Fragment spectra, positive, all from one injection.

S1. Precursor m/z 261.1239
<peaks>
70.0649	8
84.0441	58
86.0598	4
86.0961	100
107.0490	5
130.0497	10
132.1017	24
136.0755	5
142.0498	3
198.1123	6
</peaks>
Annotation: Ion formula C14H17N2O3+; adduct and structure open. Likely class: Carboxylic acids and derivatives. tR 2.6 min.
Assigned peaks: 70.0649 = C4H8N+ | 84.0441 = C4H6NO+ | 86.0598 = C4H8NO+ | 86.0961 = C5H12N+ | 107.0490 = C7H7O+ | 130.0497 = C5H8NO3+ | 136.0755 = C8H10NO+

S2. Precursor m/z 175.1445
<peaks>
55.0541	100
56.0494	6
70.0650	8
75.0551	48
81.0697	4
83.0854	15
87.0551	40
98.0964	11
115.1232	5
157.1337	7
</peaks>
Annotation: Ion formula C8H19N2O2+; adduct and structure open. tR 2.7 min.
Assigned peaks: 55.0541 = C4H7+ | 56.0494 = C3H6N+ | 70.0650 = C4H8N+ | 75.0551 = C2H7N2O+ | 83.0854 = C6H11+ | 87.0551 = C3H7N2O+ | 98.0964 = C6H12N+ | 115.1232 = C6H15N2+ | 157.1337 = C8H17N2O+

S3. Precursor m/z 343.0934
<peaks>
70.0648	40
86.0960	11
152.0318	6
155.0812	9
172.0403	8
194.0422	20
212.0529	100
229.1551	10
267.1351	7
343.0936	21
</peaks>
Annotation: Ion C12H20N2NaO6S+, likely [M+Na]+ of C12H20N2O6S; structure open. Likely class: Carboxylic acids and derivatives. tR 2.7 min.
Assigned peaks: 70.0648 = C4H8N+ | 86.0960 = C5H12N+ | 152.0318 = C5H7NNaO3+ | 155.0812 = C7H11N2O2+ | 172.0403 = C5H11NNaO2S+ | 194.0422 = C7H9NNaO4+ | 212.0529 = C7H11NNaO5+ | 343.0936 = C12H20N2NaO6S+ precursor
Structure candidates for C12H20N2O6S [M+Na]+, most likely first: CSCCC(NC(=O)CCC(NC(C)=O)C(=O)O)C(=O)O (in silico): 0.20 | CSCCC(NC(=O)C(CCC(=O)O)NC(C)=O)C(=O)O (in silico): 0.03 | not listed: 0.77

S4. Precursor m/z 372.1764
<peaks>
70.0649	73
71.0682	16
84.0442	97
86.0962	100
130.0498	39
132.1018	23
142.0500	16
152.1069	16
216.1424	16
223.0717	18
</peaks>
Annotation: Ion formula C16H26N3O7+; adduct and structure open. Likely class: Carboxylic acids and derivatives. tR 2.7 min.
Assigned peaks: 70.0649 = C4H8N+ | 84.0442 = C4H6NO+ | 86.0962 = C5H12N+ | 130.0498 = C5H8NO3+ | 132.1018 = C6H14NO2+ | 142.0500 = C6H8NO3+ | 152.1069 = C9H14NO+ | 223.0717 = C10H11N2O4+

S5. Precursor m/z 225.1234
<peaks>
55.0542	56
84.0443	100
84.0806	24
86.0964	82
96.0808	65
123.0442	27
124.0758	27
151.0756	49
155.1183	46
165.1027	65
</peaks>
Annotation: Ion formula C11H17N2O3+; adduct and structure open. tR 2.7 min.
Assigned peaks: 55.0542 = C4H7+ | 84.0443 = C4H6NO+ | 84.0806 = C5H10N+ | 86.0964 = C5H12N+ | 96.0808 = C6H10N+ | 123.0442 = C7H7O2+ | 124.0758 = C7H10NO+ | 151.0756 = C9H11O2+ | 155.1183 = C8H15N2O+ | 165.1027 = C9H13N2O+

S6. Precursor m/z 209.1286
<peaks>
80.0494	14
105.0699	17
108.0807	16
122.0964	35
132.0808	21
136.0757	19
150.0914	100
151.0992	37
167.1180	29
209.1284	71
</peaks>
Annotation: Ion formula C11H17N2O2+; adduct and structure open. tR 2.8 min.
Assigned peaks: 80.0494 = C5H6N+ | 105.0699 = C8H9+ | 108.0807 = C7H10N+ | 122.0964 = C8H12N+ | 132.0808 = C9H10N+ | 136.0757 = C8H10NO+ | 150.0914 = C9H12NO+ | 151.0992 = C9H13NO+• | 167.1180 = C9H15N2O+ | 209.1284 = C11H17N2O2+ precursor

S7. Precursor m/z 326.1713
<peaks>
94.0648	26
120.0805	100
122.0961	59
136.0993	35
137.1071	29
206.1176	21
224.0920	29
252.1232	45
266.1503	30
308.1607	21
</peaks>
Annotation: Ion formula probably C15H24N3O5+. tR 2.8 min.
Assigned peaks: 94.0648 = C6H8N+ | 120.0805 = C8H10N+ | 122.0961 = C8H12N+ | 136.0993 = C8H12N2+• | 137.1071 = C8H13N2+ | 206.1176 = C12H16NO2+ | 224.0920 = C11H14NO4+ | 252.1232 = C13H18NO4+ | 266.1503 = C13H20N3O3+ | 308.1607 = C15H22N3O4+

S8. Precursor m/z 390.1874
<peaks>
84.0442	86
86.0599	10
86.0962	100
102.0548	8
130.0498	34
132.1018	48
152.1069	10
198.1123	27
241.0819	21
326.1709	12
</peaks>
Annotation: Ion C16H28N3O8+, likely [M+H]+ of C16H27N3O8; structure open. Likely class: Carboxylic acids and derivatives. tR 2.8 min.
Assigned peaks: 84.0442 = C4H6NO+ | 86.0599 = C4H8NO+ | 86.0962 = C5H12N+ | 102.0548 = C4H8NO2+ | 130.0498 = C5H8NO3+ | 132.1018 = C6H14NO2+ | 152.1069 = C9H14NO+ | 198.1123 = C10H16NO3+ | 241.0819 = C10H13N2O5+ | 326.1709 = C15H24N3O5+

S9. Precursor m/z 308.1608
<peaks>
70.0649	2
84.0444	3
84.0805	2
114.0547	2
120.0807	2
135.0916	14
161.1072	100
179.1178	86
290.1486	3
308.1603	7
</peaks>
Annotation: Ion formula probably C15H22N3O4+. tR 2.8 min.
Assigned peaks: 135.0916 = C8H11N2+ | 161.1072 = C10H13N2+ | 179.1178 = C10H15N2O+ | 308.1603 = C15H22N3O4+ precursor

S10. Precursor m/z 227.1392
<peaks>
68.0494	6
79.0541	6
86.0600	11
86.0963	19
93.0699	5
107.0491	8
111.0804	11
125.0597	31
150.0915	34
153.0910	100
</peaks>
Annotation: Ion C11H19N2O3+, likely [M+H]+ of C11H18N2O3; structure open. tR 2.8 min.
Assigned peaks: 68.0494 = C4H6N+ | 79.0541 = C6H7+ | 86.0600 = C4H8NO+ | 86.0963 = C5H12N+ | 93.0699 = C7H9+ | 107.0491 = C7H7O+ | 111.0804 = C7H11O+ | 125.0597 = C7H9O2+ | 150.0915 = C9H12NO+ | 153.0910 = C9H13O2+

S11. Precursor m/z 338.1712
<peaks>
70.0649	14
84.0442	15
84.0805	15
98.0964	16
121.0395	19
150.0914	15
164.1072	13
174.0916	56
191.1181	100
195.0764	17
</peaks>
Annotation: Ion formula probably C16H24N3O5+. tR 3.0 min.
Assigned peaks: 70.0649 = C4H8N+ | 84.0442 = C4H6NO+ | 84.0805 = C5H10N+ | 98.0964 = C6H12N+ | 121.0395 = C6H5N2O+ | 150.0914 = C9H12NO+ | 164.1072 = C10H14NO+ | 174.0916 = C11H12NO+ | 191.1181 = C11H15N2O+ | 195.0764 = C9H11N2O3+

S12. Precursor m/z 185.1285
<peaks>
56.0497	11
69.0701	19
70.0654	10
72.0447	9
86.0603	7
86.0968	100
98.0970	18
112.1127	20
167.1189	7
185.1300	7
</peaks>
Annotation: Ion formula C9H17N2O2+; adduct and structure open. Likely class: Carboxylic acids and derivatives. tR 3.2 min.
Assigned peaks: 56.0497 = C3H6N+ | 69.0701 = C5H9+ | 70.0654 = C4H8N+ | 72.0447 = C3H6NO+ | 86.0603 = C4H8NO+ | 86.0968 = C5H12N+ | 98.0970 = C6H12N+ | 112.1127 = C7H14N+ | 185.1300 = C9H17N2O2+ precursor

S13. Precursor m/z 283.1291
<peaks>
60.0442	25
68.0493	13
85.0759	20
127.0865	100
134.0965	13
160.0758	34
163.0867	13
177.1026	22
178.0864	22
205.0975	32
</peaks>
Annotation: Ion formula C13H19N2O5+; adduct and structure open. tR 3.2 min.
Assigned peaks: 60.0442 = C2H6NO+ | 68.0493 = C4H6N+ | 85.0759 = C4H9N2+ | 127.0865 = C6H11N2O+ | 134.0965 = C9H12N+ | 160.0758 = C10H10NO+ | 163.0867 = C9H11N2O+ | 177.1026 = C10H13N2O+ | 178.0864 = C10H12NO2+ | 205.0975 = C11H13N2O2+

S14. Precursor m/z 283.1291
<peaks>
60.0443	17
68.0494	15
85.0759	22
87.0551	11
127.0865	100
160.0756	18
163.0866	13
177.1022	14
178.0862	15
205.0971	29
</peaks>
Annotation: Ion formula C13H19N2O5+; adduct and structure open. tR 3.3 min.
Assigned peaks: 60.0443 = C2H6NO+ | 68.0494 = C4H6N+ | 85.0759 = C4H9N2+ | 87.0551 = C3H7N2O+ | 127.0865 = C6H11N2O+ | 160.0756 = C10H10NO+ | 163.0866 = C9H11N2O+ | 177.1022 = C10H13N2O+ | 178.0862 = C10H12NO2+ | 205.0971 = C11H13N2O2+

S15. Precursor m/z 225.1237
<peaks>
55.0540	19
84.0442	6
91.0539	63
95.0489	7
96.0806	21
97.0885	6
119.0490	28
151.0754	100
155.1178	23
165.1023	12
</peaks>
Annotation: Ion C11H17N2O3+, likely [M+H]+ of C11H16N2O3; structure open. tR 3.3 min.
Assigned peaks: 55.0540 = C4H7+ | 84.0442 = C4H6NO+ | 91.0539 = C7H7+ | 95.0489 = C6H7O+ | 96.0806 = C6H10N+ | 119.0490 = C8H7O+ | 151.0754 = C9H11O2+ | 155.1178 = C8H15N2O+ | 165.1023 = C9H13N2O+

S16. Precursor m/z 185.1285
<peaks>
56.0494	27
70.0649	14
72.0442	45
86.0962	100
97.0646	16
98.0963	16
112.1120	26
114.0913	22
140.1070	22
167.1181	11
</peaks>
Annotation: Ion formula C9H17N2O2+; adduct and structure open. Likely class: Carboxylic acids and derivatives. tR 3.3 min.
Assigned peaks: 56.0494 = C3H6N+ | 70.0649 = C4H8N+ | 72.0442 = C3H6NO+ | 86.0962 = C5H12N+ | 97.0646 = C6H9O+ | 98.0963 = C6H12N+ | 112.1120 = C7H14N+ | 114.0913 = C6H12NO+ | 140.1070 = C8H14NO+ | 167.1181 = C9H15N2O+

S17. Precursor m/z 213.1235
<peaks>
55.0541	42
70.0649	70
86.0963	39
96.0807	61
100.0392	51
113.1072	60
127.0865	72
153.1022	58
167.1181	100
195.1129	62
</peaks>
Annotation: Ion formula C10H17N2O3+; adduct and structure open. tR 3.4 min.
Assigned peaks: 55.0541 = C4H7+ | 70.0649 = C4H8N+ | 86.0963 = C5H12N+ | 96.0807 = C6H10N+ | 100.0392 = C4H6NO2+ | 113.1072 = C6H13N2+ | 127.0865 = C6H11N2O+ | 153.1022 = C8H13N2O+ | 167.1181 = C9H15N2O+ | 195.1129 = C10H15N2O2+

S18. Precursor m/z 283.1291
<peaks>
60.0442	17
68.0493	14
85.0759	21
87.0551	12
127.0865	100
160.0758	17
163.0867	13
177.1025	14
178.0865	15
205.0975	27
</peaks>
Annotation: Ion formula C13H19N2O5+; adduct and structure open. tR 3.4 min.
Assigned peaks: 60.0442 = C2H6NO+ | 68.0493 = C4H6N+ | 85.0759 = C4H9N2+ | 87.0551 = C3H7N2O+ | 127.0865 = C6H11N2O+ | 160.0758 = C10H10NO+ | 163.0867 = C9H11N2O+ | 177.1025 = C10H13N2O+ | 178.0865 = C10H12NO2+ | 205.0975 = C11H13N2O2+

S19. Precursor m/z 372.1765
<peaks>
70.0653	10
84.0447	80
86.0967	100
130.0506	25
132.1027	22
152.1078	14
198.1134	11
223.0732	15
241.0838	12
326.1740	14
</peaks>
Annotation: Ion formula C16H26N3O7+; adduct and structure open. Likely class: Carboxylic acids and derivatives. tR 3.4 min.
Assigned peaks: 70.0653 = C4H8N+ | 84.0447 = C4H6NO+ | 86.0967 = C5H12N+ | 130.0506 = C5H8NO3+ | 132.1027 = C6H14NO2+ | 152.1078 = C9H14NO+ | 223.0732 = C13H9N3O+• | 241.0838 = C13H11N3O2+•

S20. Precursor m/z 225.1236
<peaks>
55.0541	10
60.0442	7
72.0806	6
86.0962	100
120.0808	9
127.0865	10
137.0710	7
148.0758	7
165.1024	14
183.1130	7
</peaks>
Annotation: Ion formula C11H17N2O3+; adduct and structure open. tR 3.5 min.
Assigned peaks: 55.0541 = C4H7+ | 60.0442 = C2H6NO+ | 72.0806 = C4H10N+ | 86.0962 = C5H12N+ | 120.0808 = C8H10N+ | 127.0865 = C6H11N2O+ | 137.0710 = C7H9N2O+ | 148.0758 = C9H10NO+ | 165.1024 = C9H13N2O+ | 183.1130 = C9H15N2O2+

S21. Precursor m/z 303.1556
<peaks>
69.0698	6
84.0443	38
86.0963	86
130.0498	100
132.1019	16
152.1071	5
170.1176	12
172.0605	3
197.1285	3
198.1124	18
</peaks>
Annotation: Ion C13H23N2O6+, likely [M+H]+ of C13H22N2O6; structure open. Likely class: Carboxylic acids and derivatives. tR 3.5 min.
Assigned peaks: 69.0698 = C5H9+ | 84.0443 = C4H6NO+ | 86.0963 = C5H12N+ | 130.0498 = C5H8NO3+ | 132.1019 = C6H14NO2+ | 152.1071 = C9H14NO+ | 170.1176 = C9H16NO2+ | 198.1124 = C10H16NO3+
Structure candidates for C13H22N2O6 [M+H]+, most likely first: CC(=O)NC(CCC(=O)NC(CC(C)C)C(=O)O)C(=O)O (in silico): 0.19 | not listed: 0.81

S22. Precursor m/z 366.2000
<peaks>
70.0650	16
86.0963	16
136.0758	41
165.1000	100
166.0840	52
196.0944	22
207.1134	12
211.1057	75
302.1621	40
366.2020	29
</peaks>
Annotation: Ion C16H29N3NaO5+, likely [M+Na]+ of C16H29N3O5; structure open. Likely class: Carboxylic acids and derivatives. tR 3.5 min.
Assigned peaks: 70.0650 = C4H8N+ | 86.0963 = C5H12N+ | 136.0758 = C8H10NO+ | 165.1000 = C7H14N2NaO+ | 166.0840 = C7H13NNaO2+ | 196.0944 = C8H15NNaO3+ | 211.1057 = C8H16N2NaO3+ | 366.2020 = C16H29N3NaO5+ precursor

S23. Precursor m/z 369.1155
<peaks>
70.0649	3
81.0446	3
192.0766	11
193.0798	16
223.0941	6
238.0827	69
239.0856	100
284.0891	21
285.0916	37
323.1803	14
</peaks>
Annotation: Unassigned. tR 3.5 min.

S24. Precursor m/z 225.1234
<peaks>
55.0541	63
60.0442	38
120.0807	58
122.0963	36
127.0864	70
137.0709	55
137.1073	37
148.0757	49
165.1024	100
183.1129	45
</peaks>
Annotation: Ion C11H17N2O3+, likely [M+H]+ of C11H16N2O3; structure open. tR 3.6 min.
Assigned peaks: 55.0541 = C4H7+ | 60.0442 = C2H6NO+ | 120.0807 = C8H10N+ | 122.0963 = C8H12N+ | 127.0864 = C6H11N2O+ | 137.0709 = C7H9N2O+ | 137.1073 = C8H13N2+ | 148.0757 = C9H10NO+ | 165.1024 = C9H13N2O+ | 183.1129 = C9H15N2O2+

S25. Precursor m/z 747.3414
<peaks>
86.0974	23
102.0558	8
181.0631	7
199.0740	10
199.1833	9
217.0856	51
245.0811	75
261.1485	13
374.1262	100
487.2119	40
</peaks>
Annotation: No annotation. tR 3.6 min.

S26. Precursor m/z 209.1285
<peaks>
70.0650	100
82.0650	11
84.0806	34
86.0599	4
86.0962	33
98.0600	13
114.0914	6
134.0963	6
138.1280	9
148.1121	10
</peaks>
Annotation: Ion formula C11H17N2O2+; adduct and structure open. Likely class: Carboxylic acids and derivatives. tR 3.6 min.
Assigned peaks: 70.0650 = C4H8N+ | 82.0650 = C5H8N+ | 84.0806 = C5H10N+ | 86.0599 = C4H8NO+ | 86.0962 = C5H12N+ | 98.0600 = C5H8NO+ | 114.0914 = C6H12NO+ | 134.0963 = C9H12N+ | 138.1280 = C9H16N+ | 148.1121 = C10H14N+

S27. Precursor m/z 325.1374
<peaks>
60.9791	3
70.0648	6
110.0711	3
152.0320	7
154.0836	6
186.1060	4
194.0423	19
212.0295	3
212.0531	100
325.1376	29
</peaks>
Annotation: Ion C13H22N2NaO6+, likely [M+Na]+ of C13H22N2O6; structure open. Likely class: Carboxylic acids and derivatives. tR 3.6 min.
Assigned peaks: 70.0648 = C4H8N+ | 152.0320 = C5H7NNaO3+ | 154.0836 = C6H13NNaO2+ | 194.0423 = C7H9NNaO4+ | 212.0531 = C7H11NNaO5+ | 325.1376 = C13H22N2NaO6+ precursor

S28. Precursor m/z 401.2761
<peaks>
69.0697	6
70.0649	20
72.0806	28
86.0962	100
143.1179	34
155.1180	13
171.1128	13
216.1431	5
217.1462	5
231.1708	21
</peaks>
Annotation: Ion C19H37N4O5+, likely [M+H]+ of C19H36N4O5; structure open. tR 3.7 min.
Assigned peaks: 69.0697 = C5H9+ | 70.0649 = C4H8N+ | 72.0806 = C4H10N+ | 86.0962 = C5H12N+ | 143.1179 = C7H15N2O+ | 155.1180 = C8H15N2O+ | 171.1128 = C8H15N2O2+ | 231.1708 = C11H23N2O3+

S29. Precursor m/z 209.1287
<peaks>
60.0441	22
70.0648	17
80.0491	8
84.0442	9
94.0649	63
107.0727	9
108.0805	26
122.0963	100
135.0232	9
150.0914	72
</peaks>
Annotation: Ion formula C11H17N2O2+; adduct and structure open. tR 3.7 min.
Assigned peaks: 60.0441 = C2H6NO+ | 70.0648 = C4H8N+ | 80.0491 = C5H6N+ | 84.0442 = C4H6NO+ | 94.0649 = C6H8N+ | 108.0805 = C7H10N+ | 122.0963 = C8H12N+ | 150.0914 = C9H12NO+

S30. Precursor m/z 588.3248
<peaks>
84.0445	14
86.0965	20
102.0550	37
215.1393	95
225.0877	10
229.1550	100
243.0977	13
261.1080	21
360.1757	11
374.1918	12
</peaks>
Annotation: Ion C26H46N5O10+, likely [M+H]+ of C26H45N5O10; structure open. Likely class: Polypeptides. tR 3.9 min.
Assigned peaks: 84.0445 = C4H6NO+ | 86.0965 = C5H12N+ | 102.0550 = C4H8NO2+ | 215.1393 = C10H19N2O3+ | 225.0877 = C10H13N2O4+ | 229.1550 = C11H21N2O3+ | 243.0977 = C10H15N2O5+ | 261.1080 = C10H17N2O6+ | 360.1757 = C15H26N3O7+ | 374.1918 = C16H28N3O7+

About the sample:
Sample origin: Amycolatopsis japonicum
Instrument: Orbitrap ID-X
Preparation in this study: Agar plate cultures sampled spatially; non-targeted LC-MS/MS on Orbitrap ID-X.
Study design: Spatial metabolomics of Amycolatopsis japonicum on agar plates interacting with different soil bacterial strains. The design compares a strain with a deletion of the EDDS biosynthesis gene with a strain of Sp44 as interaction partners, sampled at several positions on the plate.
Setting: agar plate
Study: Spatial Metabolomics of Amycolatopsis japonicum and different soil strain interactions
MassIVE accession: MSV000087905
